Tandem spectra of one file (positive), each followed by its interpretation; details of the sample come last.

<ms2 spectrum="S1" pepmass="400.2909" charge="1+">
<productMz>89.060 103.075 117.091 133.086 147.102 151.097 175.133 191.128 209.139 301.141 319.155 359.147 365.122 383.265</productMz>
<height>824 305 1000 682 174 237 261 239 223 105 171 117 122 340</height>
<annotation>"C4H9O2+" "C5H11O2+" "C6H13O2+" "C6H13O3+" "C7H15O3+" "C6H15O4+" "C9H19O3+" "C9H19O4+" "C9H21O5+" "" "" "" "" "C18H39O8+ loss of NH3"</annotation>
</ms2>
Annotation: C18H42NO8+; most likely C18H38O8 as [M+NH4]+. No structure assigned. Likely class: Organooxygen compounds. Eluted at 5.3 min.
Structure candidates for C18H38O8 [M+NH4]+, most likely first: CC(CO)OCC(C)OCC(C)OCC(C)OCCOCCOCCO (in silico) (0.06) | OCCCOCCCOCCCOCCCOCCOCCOCCO (in silico) (0.04) | not listed (0.90)

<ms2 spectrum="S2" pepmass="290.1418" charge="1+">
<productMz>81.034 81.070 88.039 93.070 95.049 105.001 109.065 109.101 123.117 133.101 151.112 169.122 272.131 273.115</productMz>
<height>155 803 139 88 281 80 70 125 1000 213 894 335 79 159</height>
<annotation>"C5H5O+" "C6H9+" "C3H6NO2+" "C7H9+" "C6H7O+" "C3H5O2S+" "C7H9O+" "C8H13+" "C9H15+" "C10H13+" "C10H15O+" "C10H17O2+" "C13H22NO3S+ loss of H2O" "C13H21O4S+ loss of NH3"</annotation>
</ms2>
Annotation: C13H24NO4S+; most likely C13H23NO4S as [M+H]+. No structure assigned. Likely class: Carboxylic acids and derivatives. Eluted at 5.4 min.

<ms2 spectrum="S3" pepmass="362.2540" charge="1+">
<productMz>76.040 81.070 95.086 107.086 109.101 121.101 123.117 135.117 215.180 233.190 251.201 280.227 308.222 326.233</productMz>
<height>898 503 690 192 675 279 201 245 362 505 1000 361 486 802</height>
<annotation>"C2H6NO2+" "C6H9+" "C7H11+" "C8H11+" "C8H13+" "C9H13+" "C9H15+" "C10H15+" "C16H23+" "C16H25O+" "C16H27O2+" "C17H30NO2+ loss of CH6O4" "C18H30NO3+ loss of 3 H2O" "C18H32NO4+ loss of 2 H2O"</annotation>
</ms2>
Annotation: C18H36NO6+; most likely C18H35NO6 as [M+H]+. No structure assigned. Likely class: Carboxylic acids and derivatives. Eluted at 5.4 min.
Structure candidates for C18H35NO6 [M+H]+, most likely first: O=C(O)CNC(=O)CCCCCCCC(O)C(O)CCCCCCO (in silico) (0.16) | not listed (0.84)

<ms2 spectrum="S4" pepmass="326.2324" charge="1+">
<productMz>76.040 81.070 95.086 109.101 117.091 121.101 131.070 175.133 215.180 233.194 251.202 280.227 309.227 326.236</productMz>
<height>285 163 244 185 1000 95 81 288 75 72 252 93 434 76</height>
<annotation>"C2H6NO2+" "C6H9+" "C7H11+" "C8H13+" "C6H13O2+" "C9H13+" "C6H11O3+" "C9H19O3+" "C16H23+" "" "C16H27O2+ loss of C2H5NO2" "C17H30NO2+ loss of CH2O2" "" "C18H32NO4+ (precursor)"</annotation>
</ms2>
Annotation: The ion is C18H32NO4+. Eluted at 5.4 min.

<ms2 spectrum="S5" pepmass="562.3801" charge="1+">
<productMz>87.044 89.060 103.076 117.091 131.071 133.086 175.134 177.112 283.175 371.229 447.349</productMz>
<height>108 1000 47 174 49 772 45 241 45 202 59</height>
<annotation>"C4H7O2+" "C4H9O2+" "C5H11O2+" "C6H13O2+" "C6H11O3+" "C6H13O3+" "" "C8H17O4+" "C12H27O7+" "C16H35O9+" ""</annotation>
</ms2>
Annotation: C25H56NO12+; most likely C25H52O12 as [M+NH4]+. No structure assigned. Likely class: Organooxygen compounds. Eluted at 5.4 min.
Structure candidates for C25H52O12 [M+NH4]+, most likely first: CC(C)OCCOCCOCCOCCOCCOCCOCCOCCOCCOCCOCCO (0.06) | CCOCCOCCOCCOCCOCCOCCOCCOCCOCCOCCOCCOC (0.05) | CC(COCCOCCOCCOCCOCCO)OCC(C)OCC(C)OCCOCCOCCO (in silico) (0.04) | not listed (0.85)

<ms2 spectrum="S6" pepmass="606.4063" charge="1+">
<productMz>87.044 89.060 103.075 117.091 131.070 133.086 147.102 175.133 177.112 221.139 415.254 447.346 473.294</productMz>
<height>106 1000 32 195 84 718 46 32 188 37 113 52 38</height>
<annotation>"C4H7O2+" "C4H9O2+" "" "C6H13O2+" "C6H11O3+" "C6H13O3+" "C7H15O3+" "" "C8H17O4+" "" "C18H39O10+" "" ""</annotation>
</ms2>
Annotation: C27H60NO13+; most likely C27H56O13 as [M+NH4]+. No structure assigned. Eluted at 5.5 min.

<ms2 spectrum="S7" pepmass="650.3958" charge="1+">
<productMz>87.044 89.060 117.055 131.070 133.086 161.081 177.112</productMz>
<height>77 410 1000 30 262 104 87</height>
<annotation>"C4H7O2+" "C4H9O2+" "C5H9O3+" "" "C6H13O3+" "C7H13O4+" "C8H17O4+"</annotation>
</ms2>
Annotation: C28H60NO15+; most likely C28H56O15 as [M+NH4]+. No structure assigned. Likely class: Carboxylic acids and derivatives. Eluted at 5.6 min.
Structure candidates for C28H56O15 [M+NH4]+, most likely first: COCCOCCOCCOCCOCCOCCOCCOCCOCCOCCOCCOCCOCC(=O)OC (0.30) | COC(=O)CCOCCOCCOCCOCCOCCOCCOCCOCCOCCOCCOCCOCCO (0.10) | not listed (0.60)

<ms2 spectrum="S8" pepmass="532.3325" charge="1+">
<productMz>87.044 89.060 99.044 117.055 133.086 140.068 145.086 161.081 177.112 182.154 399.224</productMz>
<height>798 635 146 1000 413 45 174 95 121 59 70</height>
<annotation>"C4H7O2+" "C4H9O2+" "C5H7O2+" "C5H9O3+" "C6H13O3+" "" "C7H13O3+" "C7H13O4+" "C8H17O4+" "C11H20NO+" "C17H35O10+"</annotation>
</ms2>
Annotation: C23H50NO12+; most likely C23H46O12 as [M+NH4]+. No structure assigned. Likely class: Carboxylic acids and derivatives. Eluted at 5.6 min.
Structure candidates for C23H46O12 [M+NH4]+, most likely first: CCOCCOCCOCCOCCOCCOCCOCCOCCOCCOCC(=O)OC (0.30) | CCOC(=O)CCOCCOCCOCCOCCOCCOCCOCCOCCOCCO (0.08) | not listed (0.62)

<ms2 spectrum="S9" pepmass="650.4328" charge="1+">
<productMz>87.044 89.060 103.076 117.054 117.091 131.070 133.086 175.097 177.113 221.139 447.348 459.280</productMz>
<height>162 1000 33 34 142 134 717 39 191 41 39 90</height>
<annotation>"C4H7O2+" "C4H9O2+" "" "" "C6H13O2+" "C6H11O3+" "C6H13O3+" "" "C8H17O4+" "C10H21O5+" "" "C20H43O11+"</annotation>
</ms2>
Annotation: C29H64NO14+; most likely C29H60O14 as [M+NH4]+. No structure assigned. Likely class: Organooxygen compounds. Eluted at 5.6 min.

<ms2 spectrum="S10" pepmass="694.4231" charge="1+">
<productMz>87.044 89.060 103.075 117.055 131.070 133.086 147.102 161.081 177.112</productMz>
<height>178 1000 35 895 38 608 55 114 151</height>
<annotation>"C4H7O2+" "C4H9O2+" "" "C5H9O3+" "" "C6H13O3+" "C7H15O3+" "C7H13O4+" "C8H17O4+"</annotation>
</ms2>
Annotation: C30H64NO16+; most likely C30H60O16 as [M+NH4]+. No structure assigned. Eluted at 5.7 min.
Structure candidates, most likely first: COCCOCCOCCOCCOCCOCCOCCOCCOCCOCCOCCOCCOCCOCC(=O)OC as [M+NH4]+ (0.16) | COC(=O)CCOCCOCCOCCOCCOCCOCCOCCOCCOCCOCCOCCOCCOCCO as [M+NH4]+ (in silico) (0.09) | NOCCOCCOCCOCCOCCOCCOCCOCCOCCOCCOCCOCCOCCOCCOCCO as [M+H]+ (0.03) | not listed (0.72)

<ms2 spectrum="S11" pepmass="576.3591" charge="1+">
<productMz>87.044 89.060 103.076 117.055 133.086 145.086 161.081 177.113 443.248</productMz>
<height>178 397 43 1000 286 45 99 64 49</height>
<annotation>"C4H7O2+" "C4H9O2+" "C5H11O2+" "C5H9O3+" "C6H13O3+" "C7H13O3+" "C7H13O4+" "C8H17O4+" "C19H39O11+"</annotation>
</ms2>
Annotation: C25H54NO13+; most likely C25H50O13 as [M+NH4]+. No structure assigned. Likely class: Carboxylic acids and derivatives. Eluted at 5.7 min.
Structure candidates for C25H50O13 [M+NH4]+, most likely first: CCOCCOCCOCCOCCOCCOCCOCCOCCOCCOCCOCC(=O)OC (0.29) | CCOC(=O)CCOCCOCCOCCOCCOCCOCCOCCOCCOCCOCCO (0.06) | not listed (0.65)

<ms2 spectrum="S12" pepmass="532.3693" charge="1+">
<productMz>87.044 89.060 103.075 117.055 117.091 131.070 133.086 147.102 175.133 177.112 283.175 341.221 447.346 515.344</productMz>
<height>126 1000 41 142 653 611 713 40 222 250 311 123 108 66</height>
<annotation>"C4H7O2+" "C4H9O2+" "C5H11O2+" "C5H9O3+" "C6H13O2+" "C6H11O3+" "C6H13O3+" "" "C9H19O3+" "C8H17O4+" "C12H27O7+" "" "" "C24H51O11+ loss of NH3"</annotation>
</ms2>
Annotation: C24H54NO11+; most likely C24H50O11 as [M+NH4]+. No structure assigned. Likely class: Organooxygen compounds. Eluted at 5.7 min.
Structure candidates for C24H50O11 [M+NH4]+, most likely first: CC(CO)OCC(C)OCC(C)OCC(C)OCCOCCOCCOCCOCCOCCO (in silico) (0.16) | not listed (0.84)

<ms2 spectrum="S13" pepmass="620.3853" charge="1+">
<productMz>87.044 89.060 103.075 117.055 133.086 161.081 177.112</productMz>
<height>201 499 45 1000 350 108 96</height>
<annotation>"C4H7O2+" "C4H9O2+" "C5H11O2+" "C5H9O3+" "C6H13O3+" "C7H13O4+" "C8H17O4+"</annotation>
</ms2>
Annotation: C27H58NO14+; most likely C27H54O14 as [M+NH4]+. No structure assigned. Likely class: Carboxylic acids and derivatives. Eluted at 5.8 min.
Structure candidates for C27H54O14 [M+NH4]+, most likely first: CCOCCOCCOCCOCCOCCOCCOCCOCCOCCOCCOCCOCC(=O)OC (0.42) | not listed (0.58)

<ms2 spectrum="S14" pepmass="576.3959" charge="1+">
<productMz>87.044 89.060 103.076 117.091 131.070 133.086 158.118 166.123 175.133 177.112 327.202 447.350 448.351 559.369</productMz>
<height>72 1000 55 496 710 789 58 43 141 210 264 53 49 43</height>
<annotation>"C4H7O2+" "C4H9O2+" "C5H11O2+" "C6H13O2+" "C6H11O3+" "C6H13O3+" "C8H16NO2+" "C10H16NO+" "C9H19O3+" "C8H17O4+" "C14H31O8+" "" "" "C26H55O12+ loss of NH3"</annotation>
</ms2>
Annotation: The ion is best explained as C26H58NO12+. Eluted at 5.9 min.

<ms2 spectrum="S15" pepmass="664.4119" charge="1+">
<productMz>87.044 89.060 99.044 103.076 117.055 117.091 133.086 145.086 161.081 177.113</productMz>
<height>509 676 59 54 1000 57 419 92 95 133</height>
<annotation>"C4H7O2+" "C4H9O2+" "C5H7O2+" "C5H11O2+" "C5H9O3+" "C6H13O2+" "C6H13O3+" "C7H13O3+" "C7H13O4+" "C8H17O4+"</annotation>
</ms2>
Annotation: C29H62NO15+; most likely C29H58O15 as [M+NH4]+. No structure assigned. Eluted at 5.9 min.
Structure candidates for C29H58O15 [M+NH4]+, most likely first: CCOCCOCCOCCOCCOCCOCCOCCOCCOCCOCCOCCOCCOCC(=O)OC (0.17) | CCOC(=O)CCOCCOCCOCCOCCOCCOCCOCCOCCOCCOCCOCCOCCO (0.05) | not listed (0.78)

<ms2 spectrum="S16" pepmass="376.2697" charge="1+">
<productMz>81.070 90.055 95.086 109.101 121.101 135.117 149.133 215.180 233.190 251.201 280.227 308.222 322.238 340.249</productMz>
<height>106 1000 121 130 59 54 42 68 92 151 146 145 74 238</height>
<annotation>"C6H9+" "C3H8NO2+" "C7H11+" "C8H13+" "C9H13+" "C10H15+" "C11H17+" "C16H23+" "C16H25O+" "C16H27O2+" "C17H30NO2+ loss of C2H8O4" "C18H30NO3+ loss of CH8O3" "C19H32NO3+ loss of 3 H2O" "C19H34NO4+ loss of 2 H2O"</annotation>
</ms2>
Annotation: C19H38NO6+; most likely C19H37NO6 as [M+H]+. No structure assigned. Eluted at 6.0 min.

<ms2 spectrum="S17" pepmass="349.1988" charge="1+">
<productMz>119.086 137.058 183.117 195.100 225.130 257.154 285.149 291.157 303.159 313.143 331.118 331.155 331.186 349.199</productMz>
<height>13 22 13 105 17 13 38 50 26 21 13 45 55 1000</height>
<annotation>"C9H11+" "C6H10NaO2+" "C14H15+" "C9H16NaO3+" "" "C17H21O2+ loss of CH9NaO3" "" "C15H24NaO4+ loss of C3H6O" "" "" "" "" "" "C18H30NaO5+ (precursor)"</annotation>
</ms2>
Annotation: The ion is C18H30NaO5+. Eluted at 6.0 min.

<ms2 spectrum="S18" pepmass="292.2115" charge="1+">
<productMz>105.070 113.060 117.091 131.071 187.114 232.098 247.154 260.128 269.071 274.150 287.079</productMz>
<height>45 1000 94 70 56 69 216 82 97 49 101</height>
<annotation>"C8H9+" "C6H9O2+" "C6H13O2+" "C6H11O3+" "" "" "C12H23O5+ loss of C2H7N" "" "" "" ""</annotation>
</ms2>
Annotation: C14H30NO5+; most likely C14H26O5 as [M+NH4]+. No structure assigned. Eluted at 6.1 min.

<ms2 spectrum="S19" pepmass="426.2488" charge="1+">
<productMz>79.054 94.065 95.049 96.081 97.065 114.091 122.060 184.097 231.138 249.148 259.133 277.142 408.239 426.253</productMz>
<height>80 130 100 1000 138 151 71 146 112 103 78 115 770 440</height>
<annotation>"C6H7+" "C6H8N+" "C6H7O+" "C6H10N+" "C6H9O+" "C6H12NO+" "C7H8NO+" "C9H14NO3+" "C15H19O2+" "C15H21O3+" "" "" "C22H34NO6+ loss of H2O" "C22H36NO7+ (precursor)"</annotation>
</ms2>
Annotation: The ion is C22H36NO7+. Eluted at 6.1 min.

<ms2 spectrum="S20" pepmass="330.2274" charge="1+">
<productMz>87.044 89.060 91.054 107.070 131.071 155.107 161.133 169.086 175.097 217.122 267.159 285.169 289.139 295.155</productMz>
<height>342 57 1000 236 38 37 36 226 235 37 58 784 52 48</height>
<annotation>"C4H7O2+" "" "C7H7+" "C4H11O3+" "" "" "" "C9H13O3+" "C8H15O4+" "" "C15H23O4+ loss of C2H9NO" "C15H25O5+ loss of C2H7N" "" ""</annotation>
</ms2>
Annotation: The ion is C17H32NO5+. Eluted at 6.1 min.

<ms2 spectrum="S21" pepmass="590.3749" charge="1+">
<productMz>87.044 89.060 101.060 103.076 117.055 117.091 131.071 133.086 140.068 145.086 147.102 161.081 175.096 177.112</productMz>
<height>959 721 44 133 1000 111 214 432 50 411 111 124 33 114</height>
<annotation>"C4H7O2+" "C4H9O2+" "C5H9O2+" "C5H11O2+" "C5H9O3+" "C6H13O2+" "C6H11O3+" "C6H13O3+" "" "C7H13O3+" "C7H15O3+" "C7H13O4+" "" "C8H17O4+"</annotation>
</ms2>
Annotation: C26H56NO13+; most likely C26H52O13 as [M+NH4]+. No structure assigned. Likely class: Carboxylic acids and derivatives. Eluted at 6.2 min.
Structure candidates for C26H52O13 [M+NH4]+, most likely first: COC(=O)COCCOCCOCCOCCOCCOCCOCCOCCOCCOCCOC(C)C (0.08) | CCOCCOCCOCCOCCOCCOCCOCCOCCOCCOCCOCCC(=O)OC (0.03) | not listed (0.89)

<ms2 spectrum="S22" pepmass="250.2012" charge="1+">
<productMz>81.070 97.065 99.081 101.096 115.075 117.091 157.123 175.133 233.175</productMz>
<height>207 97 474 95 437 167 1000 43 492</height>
<annotation>"C6H9+" "C6H9O+" "C6H11O+" "C6H13O+" "C6H11O2+" "C6H13O2+" "C9H17O2+ loss of C3H11NO2" "C9H19O3+ loss of C3H9NO" "C12H25O4+ loss of NH3"</annotation>
</ms2>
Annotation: C12H28NO4+; most likely C12H24O4 as [M+NH4]+. No structure assigned. Eluted at 6.3 min.

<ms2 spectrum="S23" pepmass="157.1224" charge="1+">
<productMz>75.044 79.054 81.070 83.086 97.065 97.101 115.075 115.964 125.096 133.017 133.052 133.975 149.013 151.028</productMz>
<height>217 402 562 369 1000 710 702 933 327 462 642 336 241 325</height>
<annotation>"C3H7O2+ loss of C6H10" "C6H7+ loss of C3H10O2" "C6H9+ loss of C3H8O2" "C6H11+ loss of C3H6O2" "C6H9O+ loss of C3H8O" "C7H13+ loss of C2H4O2" "C6H11O2+ loss of C3H6" "" "C8H13O+ loss of CH4O" "" "" "" "" ""</annotation>
</ms2>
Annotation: C9H17O2+; most likely C9H16O2 as [M+H]+. No structure assigned. Eluted at 6.3 min.

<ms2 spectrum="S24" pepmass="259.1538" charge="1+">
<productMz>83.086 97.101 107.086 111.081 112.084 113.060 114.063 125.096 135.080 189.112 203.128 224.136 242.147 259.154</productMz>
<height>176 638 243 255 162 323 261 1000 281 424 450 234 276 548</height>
<annotation>"C6H11+" "C7H13+" "C8H11+" "C7H11O+" "" "C6H9O2+" "" "C8H13O+" "C9H11O+" "C9H17O4+ loss of C4H6O" "C10H19O4+ loss of C3H4O" "" "" "C13H23O5+ (precursor)"</annotation>
</ms2>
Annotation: The ion is C13H23O5+. Eluted at 6.4 min.

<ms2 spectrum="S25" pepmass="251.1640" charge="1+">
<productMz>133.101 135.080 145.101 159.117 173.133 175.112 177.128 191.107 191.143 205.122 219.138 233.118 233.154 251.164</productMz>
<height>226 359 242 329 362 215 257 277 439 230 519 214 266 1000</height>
<annotation>"C10H13+" "C9H11O+" "C11H13+" "C12H15+ loss of C3H8O3" "C13H17+ loss of C2H6O3" "C12H15O+ loss of C3H8O2" "C12H17O+ loss of C3H6O2" "C12H15O2+ loss of C3H8O" "C13H19O+ loss of C2H4O2" "C13H17O2+ loss of C2H6O" "C14H19O2+ loss of CH4O" "" "C15H21O2+ loss of H2O" "C15H23O3+ (precursor)"</annotation>
</ms2>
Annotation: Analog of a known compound (CC(C(=O)O)=C1CCC2(C)CCC(=O)C(C)C2C1=O); mass difference -13.9793, +H2 -O. Formula C15H22O3, [M+H]+. Suggests a carbonyl reduced to CH2. Treat the relationship as a lead only. Eluted at 6.7 min.

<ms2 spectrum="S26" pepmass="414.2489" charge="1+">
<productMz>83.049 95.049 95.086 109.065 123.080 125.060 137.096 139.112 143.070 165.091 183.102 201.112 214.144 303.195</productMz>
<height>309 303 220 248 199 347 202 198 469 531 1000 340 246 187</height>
<annotation>"C5H7O+" "C6H7O+" "C7H11+" "C7H9O+" "C8H11O+" "C7H9O2+" "C9H13O+" "C9H15O+" "C7H11O3+" "C10H13O2+" "C10H15O3+" "C10H17O4+" "C11H20NO3+" "C19H27O3+"</annotation>
</ms2>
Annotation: C21H36NO7+; most likely C21H35NO7 as [M+H]+. No structure assigned. Eluted at 6.9 min.

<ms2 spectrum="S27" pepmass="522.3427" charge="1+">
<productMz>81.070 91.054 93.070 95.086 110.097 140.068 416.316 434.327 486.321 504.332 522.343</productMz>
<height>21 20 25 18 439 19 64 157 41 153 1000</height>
<annotation>"C6H9+" "C7H7+" "C7H9+" "C7H11+" "C7H12N+" "" "C26H42NO3+" "C26H44NO4+ loss of C3H4O3" "C29H44NO5+ loss of 2 H2O" "C29H46NO6+ loss of H2O" "C29H48NO7+ (precursor)"</annotation>
</ms2>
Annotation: The ion is C29H48NO7+. Eluted at 7.0 min.

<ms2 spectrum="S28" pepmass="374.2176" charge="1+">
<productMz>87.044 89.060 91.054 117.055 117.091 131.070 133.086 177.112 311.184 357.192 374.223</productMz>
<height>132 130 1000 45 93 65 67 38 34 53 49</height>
<annotation>"C4H7O2+" "C4H9O2+" "C7H7+" "C5H9O3+" "C6H13O2+" "C6H11O3+" "C6H13O3+" "" "" "C18H29O7+ loss of NH3" ""</annotation>
</ms2>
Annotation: C18H32NO7+; most likely C18H28O7 as [M+NH4]+. No structure assigned. Eluted at 7.0 min.
Structure candidates for C18H28O7 [M+NH4]+, most likely first: COC(=O)COCCOCCOCCOCCOCc1ccccc1 (0.08) | O=C(CCOCCOCCOCCOCCO)OCc1ccccc1 (0.08) | O=C(O)CCOCCOCCOCCOCCOCc1ccccc1 (0.08) | not listed (0.76)

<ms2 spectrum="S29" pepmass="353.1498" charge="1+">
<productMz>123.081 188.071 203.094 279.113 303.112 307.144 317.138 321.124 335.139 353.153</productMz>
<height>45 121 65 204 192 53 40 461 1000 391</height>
<annotation>"C8H11O+" "C11H10NO2+" "" "C17H15N2O2+ loss of C3H6O2" "C19H15N2O2+ loss of CH6O2" "C19H19N2O2+ loss of CH2O2" "" "C19H17N2O3+ loss of CH4O" "C20H19N2O3+ loss of H2O" "C20H21N2O4+ (precursor)"</annotation>
</ms2>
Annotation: The ion is C20H21N2O4+. Eluted at 7.0 min.

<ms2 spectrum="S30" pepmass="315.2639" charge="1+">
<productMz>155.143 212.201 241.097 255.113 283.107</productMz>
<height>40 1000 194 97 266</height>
<annotation>"C10H19O+" "C13H26NO+" "" "" ""</annotation>
</ms2>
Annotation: The ion is C17H35N2O3+. Eluted at 7.1 min.
Structure candidates for C17H34N2O3 [M+H]+, most likely first: 2-[3-(decanoylamino)propyl-dimethylazaniumyl]acetate, CCCCCCCCCC(=O)NCCC[N+](C)(C)CC(=O)[O-] (0.30) | not listed (0.70)

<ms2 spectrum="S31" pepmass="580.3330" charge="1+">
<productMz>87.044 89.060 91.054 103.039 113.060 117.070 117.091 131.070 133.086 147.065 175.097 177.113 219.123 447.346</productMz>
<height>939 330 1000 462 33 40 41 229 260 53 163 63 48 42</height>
<annotation>"C4H7O2+" "C4H9O2+" "C7H7+" "C4H7O3+" "" "" "C6H13O2+" "C6H11O3+" "C6H13O3+" "C6H11O4+" "C8H15O4+" "C8H17O4+" "C10H19O5+" ""</annotation>
</ms2>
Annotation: C27H50NO12+; most likely C27H46O12 as [M+NH4]+. No structure assigned. Likely class: Benzene and substituted derivatives. Eluted at 7.1 min.
Structure candidates for C27H46O12 [M+NH4]+, most likely first: O=C(O)COCCOCCOCCOCCOCCOCCOCCOCCOCCOCc1ccccc1 (0.48) | O=C(COCCOCCOCCOCCOCCOCCOCCOCCOCCO)OCc1ccccc1 (in silico) (0.05) | not listed (0.47)

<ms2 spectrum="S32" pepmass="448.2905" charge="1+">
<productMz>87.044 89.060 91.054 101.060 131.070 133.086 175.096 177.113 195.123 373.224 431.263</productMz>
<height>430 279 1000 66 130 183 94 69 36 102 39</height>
<annotation>"C4H7O2+" "C4H9O2+" "C7H7+" "C5H9O2+" "C6H11O3+" "C6H13O3+" "C8H15O4+" "C8H17O4+" "" "C19H33O7+ loss of C3H9NO" ""</annotation>
</ms2>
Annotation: C22H42NO8+; most likely C22H38O8 as [M+NH4]+. No structure assigned. Likely class: Benzene and substituted derivatives. Eluted at 7.1 min.
Structure candidates for C22H38O8 [M+NH4]+, most likely first: OCCOCCOCCOCCOCCOCCOCCCOCc1ccccc1 (0.11) | not listed (0.89)

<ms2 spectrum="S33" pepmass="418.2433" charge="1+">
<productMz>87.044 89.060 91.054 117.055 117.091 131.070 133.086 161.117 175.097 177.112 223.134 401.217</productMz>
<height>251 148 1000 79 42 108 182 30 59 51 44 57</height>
<annotation>"C4H7O2+" "C4H9O2+" "C7H7+" "C5H9O3+" "C6H13O2+" "C6H11O3+" "C6H13O3+" "" "C8H15O4+" "C8H17O4+" "C13H19O3+" "C20H33O8+ loss of NH3"</annotation>
</ms2>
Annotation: C20H36NO8+; most likely C20H32O8 as [M+NH4]+. No structure assigned. Likely class: Benzene and substituted derivatives. Eluted at 7.2 min.
Structure candidates for C20H32O8 [M+NH4]+, most likely first: O=C(O)CCOCCOCCOCCOCCOCCOCc1ccccc1 (0.23) | O=C(CCOCCOCCOCCOCCOCCO)OCc1ccccc1 (0.13) | not listed (0.64)

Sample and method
Organism or sample type: Pseudo-nitzschia delicatissima
MS platform: Q-Exactive
Preparation in this study: Solid phase extraction (PPL) of water, eluted with methanol; reverse phase C18 LC-MS, Q Exactive, positive electrospray.
Material: culture dissolved organic matter
Extract: filtered (DOM)
Data set: Pseudonitzschia Metabolomes
